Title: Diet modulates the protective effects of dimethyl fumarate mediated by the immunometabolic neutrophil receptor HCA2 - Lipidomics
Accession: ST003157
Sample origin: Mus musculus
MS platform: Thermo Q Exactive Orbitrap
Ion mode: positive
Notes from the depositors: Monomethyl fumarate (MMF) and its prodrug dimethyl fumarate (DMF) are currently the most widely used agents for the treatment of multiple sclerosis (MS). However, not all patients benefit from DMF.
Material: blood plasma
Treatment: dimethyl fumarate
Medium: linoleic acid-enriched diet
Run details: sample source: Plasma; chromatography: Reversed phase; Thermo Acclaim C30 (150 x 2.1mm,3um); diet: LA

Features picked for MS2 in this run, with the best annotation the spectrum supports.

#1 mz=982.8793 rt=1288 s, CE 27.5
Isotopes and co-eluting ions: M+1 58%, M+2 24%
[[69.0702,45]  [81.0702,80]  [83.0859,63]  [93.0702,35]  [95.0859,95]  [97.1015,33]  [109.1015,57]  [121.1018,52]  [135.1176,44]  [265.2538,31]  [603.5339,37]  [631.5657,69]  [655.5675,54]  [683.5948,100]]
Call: Lipid: TG 60:5 (C63H112O6, [M+NH4]+).
Peak formulas, by exact mass: m/z 683.5948 C45H79O4+; m/z 655.5675 C43H75O4+; m/z 631.5657 C41H75O4+; m/z 603.5339 C39H71O4+; m/z 265.2538 C18H33O+; m/z 135.1176 C10H15+; m/z 121.1018 C9H13+; m/z 109.1015 C8H13+; m/z 97.1015 C7H13+; m/z 95.0859 C7H11+; m/z 93.0702 C7H9+; m/z 83.0859 C6H11+; m/z 81.0702 C6H9+; m/z 69.0702 C5H9+

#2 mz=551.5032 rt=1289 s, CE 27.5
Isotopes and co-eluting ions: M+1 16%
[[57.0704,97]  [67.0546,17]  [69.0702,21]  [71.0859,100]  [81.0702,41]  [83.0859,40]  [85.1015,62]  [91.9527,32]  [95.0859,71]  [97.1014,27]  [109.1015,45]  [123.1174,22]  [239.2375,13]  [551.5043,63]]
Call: Ion formula C35H67O4+; adduct and structure open. Class: Glycerolipids. (p = 1.00).
Peak formulas, by exact mass: m/z 551.5043 C35H67O4+ (precursor); m/z 239.2375 C16H31O+; m/z 123.1174 C9H15+; m/z 109.1015 C8H13+; m/z 97.1014 C7H13+; m/z 95.0859 C7H11+; m/z 85.1015 C6H13+; m/z 83.0859 C6H11+; m/z 81.0702 C6H9+; m/z 71.0859 C5H11+; m/z 69.0702 C5H9+; m/z 67.0546 C5H7+; m/z 57.0704 C4H9+

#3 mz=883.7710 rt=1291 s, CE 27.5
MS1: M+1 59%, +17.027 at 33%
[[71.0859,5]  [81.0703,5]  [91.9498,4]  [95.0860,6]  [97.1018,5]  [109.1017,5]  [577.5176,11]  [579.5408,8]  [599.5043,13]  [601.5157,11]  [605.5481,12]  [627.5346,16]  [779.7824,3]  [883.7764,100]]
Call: C55H104NaO6+; most likely C55H104O6 as [M+Na]+. No structure assigned. Class: Glycerolipids. (p = 0.94).
Peak formulas, by exact mass: m/z 883.7764 C55H104NaO6+ (precursor); m/z 779.7824 C51H103O4+; m/z 627.5346 C39H72NaO4+; m/z 599.5043 C37H68NaO4+; m/z 579.5408 C37H71O4+; m/z 109.1017 C8H13+; m/z 97.1018 C7H13+; m/z 95.0860 C7H11+; m/z 81.0703 C6H9+; m/z 71.0859 C5H11+

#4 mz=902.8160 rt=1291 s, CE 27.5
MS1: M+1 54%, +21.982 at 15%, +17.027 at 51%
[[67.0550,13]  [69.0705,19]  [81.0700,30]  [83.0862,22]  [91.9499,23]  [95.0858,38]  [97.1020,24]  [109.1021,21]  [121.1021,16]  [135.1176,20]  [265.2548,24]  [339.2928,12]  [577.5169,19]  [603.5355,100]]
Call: Level 3: TG 54:3 | C57H104O6 | [M+NH4]+.
Peak formulas, by exact mass: m/z 603.5355 C39H71O4+; m/z 577.5169 C37H69O4+; m/z 265.2548 C18H33O+; m/z 135.1176 C10H15+; m/z 121.1021 C9H13+; m/z 109.1021 C8H13+; m/z 97.1020 C7H13+; m/z 95.0858 C7H11+; m/z 83.0862 C6H11+; m/z 81.0700 C6H9+; m/z 69.0705 C5H9+; m/z 67.0550 C5H7+

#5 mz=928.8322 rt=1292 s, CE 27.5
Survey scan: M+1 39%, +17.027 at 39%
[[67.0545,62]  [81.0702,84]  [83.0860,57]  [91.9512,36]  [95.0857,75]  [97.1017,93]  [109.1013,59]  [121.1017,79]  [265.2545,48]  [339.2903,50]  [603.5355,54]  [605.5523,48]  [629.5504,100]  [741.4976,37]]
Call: [M+NH4]+ of TG 56:4, C59H106O6 (rule-based lipid annotation).
Peak formulas, by exact mass: m/z 629.5504 C41H73O4+; m/z 605.5523 C39H73O4+; m/z 603.5355 C39H71O4+; m/z 339.2903 C21H39O3+; m/z 265.2545 C18H33O+; m/z 121.1017 C9H13+; m/z 109.1013 C8H13+; m/z 97.1017 C7H13+; m/z 95.0857 C7H11+; m/z 83.0860 C6H11+; m/z 81.0702 C6H9+; m/z 67.0545 C5H7+

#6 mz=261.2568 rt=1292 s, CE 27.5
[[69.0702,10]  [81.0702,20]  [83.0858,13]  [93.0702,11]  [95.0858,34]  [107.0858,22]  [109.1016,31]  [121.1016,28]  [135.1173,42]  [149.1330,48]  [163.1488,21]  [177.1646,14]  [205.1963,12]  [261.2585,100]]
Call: Ion formula C19H33+; adduct and structure open. Class: Unsaturated hydrocarbons. (p = 1.00).
Peak formulas, by exact mass: m/z 261.2585 C19H33+ (precursor); m/z 205.1963 C15H25+ (loss of C4H8); m/z 177.1646 C13H21+ (loss of C6H12); m/z 163.1488 C12H19+ (loss of C7H14); m/z 149.1330 C11H17+; m/z 135.1173 C10H15+; m/z 121.1016 C9H13+; m/z 109.1016 C8H13+; m/z 107.0858 C8H11+; m/z 95.0858 C7H11+; m/z 93.0702 C7H9+; m/z 83.0858 C6H11+; m/z 81.0702 C6H9+; m/z 69.0702 C5H9+

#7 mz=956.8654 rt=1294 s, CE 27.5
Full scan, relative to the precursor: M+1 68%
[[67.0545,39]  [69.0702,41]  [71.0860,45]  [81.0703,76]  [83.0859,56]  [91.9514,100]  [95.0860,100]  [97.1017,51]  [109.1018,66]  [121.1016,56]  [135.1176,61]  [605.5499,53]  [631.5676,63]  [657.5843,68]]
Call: Level 3: TG 58:4 | C61H110O6 | [M+NH4]+.
Peak formulas, by exact mass: m/z 657.5843 C43H77O4+; m/z 631.5676 C41H75O4+; m/z 605.5499 C39H73O4+; m/z 135.1176 C10H15+; m/z 121.1016 C9H13+; m/z 109.1018 C8H13+; m/z 97.1017 C7H13+; m/z 95.0860 C7H11+; m/z 83.0859 C6H11+; m/z 81.0703 C6H9+; m/z 71.0860 C5H11+; m/z 69.0702 C5H9+; m/z 67.0545 C5H7+

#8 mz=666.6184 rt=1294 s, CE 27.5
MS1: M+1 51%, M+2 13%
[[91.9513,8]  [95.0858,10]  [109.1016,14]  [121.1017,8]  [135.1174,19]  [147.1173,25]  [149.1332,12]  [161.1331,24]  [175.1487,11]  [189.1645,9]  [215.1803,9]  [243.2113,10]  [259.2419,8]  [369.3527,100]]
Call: CE 18:2, C45H76O2, [M+NH4]+; cholesteryl ester by its class-specific fragments.
Peak formulas, by exact mass: m/z 369.3527 C27H45+; m/z 259.2419 C19H31+; m/z 243.2113 C18H27+; m/z 215.1803 C16H23+; m/z 189.1645 C14H21+; m/z 175.1487 C13H19+; m/z 161.1331 C12H17+; m/z 149.1332 C11H17+; m/z 147.1173 C11H15+; m/z 135.1174 C10H15+; m/z 121.1017 C9H13+; m/z 109.1016 C8H13+; m/z 95.0858 C7H11+

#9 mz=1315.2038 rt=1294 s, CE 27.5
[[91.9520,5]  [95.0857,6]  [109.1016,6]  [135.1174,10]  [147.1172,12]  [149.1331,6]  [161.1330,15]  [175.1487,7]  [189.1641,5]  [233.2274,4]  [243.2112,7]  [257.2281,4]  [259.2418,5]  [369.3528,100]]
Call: [2M+NH4]+ of CE 18:2, C45H76O2. Another ion of the same compound would help confirm this. (p = 0.91).
Peak formulas, by exact mass: m/z 369.3528 C27H45+; m/z 259.2418 C19H31+; m/z 257.2281 C19H29+; m/z 243.2112 C18H27+; m/z 233.2274 C17H29+; m/z 189.1641 C14H21+; m/z 175.1487 C13H19+; m/z 161.1330 C12H17+; m/z 149.1331 C11H17+; m/z 147.1172 C11H15+; m/z 135.1174 C10H15+; m/z 109.1016 C8H13+; m/z 95.0857 C7H11+

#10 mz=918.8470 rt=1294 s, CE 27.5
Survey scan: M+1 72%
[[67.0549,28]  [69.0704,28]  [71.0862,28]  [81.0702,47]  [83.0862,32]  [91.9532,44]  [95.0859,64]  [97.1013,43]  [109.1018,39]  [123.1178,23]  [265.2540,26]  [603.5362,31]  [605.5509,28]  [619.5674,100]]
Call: [M+NH4]+ of TG 55:2, C58H108O6 (rule-based lipid annotation). Sum composition; the individual chains are not resolved.
Peak formulas, by exact mass: m/z 619.5674 C40H75O4+; m/z 605.5509 C39H73O4+; m/z 603.5362 C39H71O4+; m/z 265.2540 C18H33O+; m/z 123.1178 C9H15+; m/z 109.1018 C8H13+; m/z 97.1013 C7H13+; m/z 95.0859 C7H11+; m/z 83.0862 C6H11+; m/z 81.0702 C6H9+; m/z 71.0862 C5H11+; m/z 69.0704 C5H9+; m/z 67.0549 C5H7+

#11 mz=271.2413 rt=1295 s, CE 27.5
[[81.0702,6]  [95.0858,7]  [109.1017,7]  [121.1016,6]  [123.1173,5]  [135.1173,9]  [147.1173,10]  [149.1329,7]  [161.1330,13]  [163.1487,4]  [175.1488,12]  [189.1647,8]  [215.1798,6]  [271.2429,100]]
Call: Ion formula C20H31+; adduct and structure open. (p = 1.00).
Peak formulas, by exact mass: m/z 271.2429 C20H31+ (precursor); m/z 215.1798 C16H23+ (loss of C4H8); m/z 189.1647 C14H21+ (loss of C6H10); m/z 175.1488 C13H19+ (loss of C7H12); m/z 163.1487 C12H19+; m/z 161.1330 C12H17+; m/z 149.1329 C11H17+; m/z 147.1173 C11H15+; m/z 135.1173 C10H15+; m/z 123.1173 C9H15+; m/z 121.1016 C9H13+; m/z 109.1017 C8H13+; m/z 95.0858 C7H11+; m/z 81.0702 C6H9+

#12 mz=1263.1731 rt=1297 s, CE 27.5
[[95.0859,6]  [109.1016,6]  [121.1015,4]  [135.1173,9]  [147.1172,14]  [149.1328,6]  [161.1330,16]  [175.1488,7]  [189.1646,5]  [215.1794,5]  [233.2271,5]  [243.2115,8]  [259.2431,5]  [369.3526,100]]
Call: [2M+NH4]+ of CE 16:1, C43H74O2. Another ion of the same compound would help confirm this. (p = 0.90).
Peak formulas, by exact mass: m/z 369.3526 C27H45+; m/z 259.2431 C19H31+; m/z 243.2115 C18H27+; m/z 233.2271 C17H29+; m/z 215.1794 C16H23+; m/z 189.1646 C14H21+; m/z 175.1488 C13H19+; m/z 161.1330 C12H17+; m/z 149.1328 C11H17+; m/z 147.1172 C11H15+; m/z 135.1173 C10H15+; m/z 109.1016 C8H13+; m/z 95.0859 C7H11+
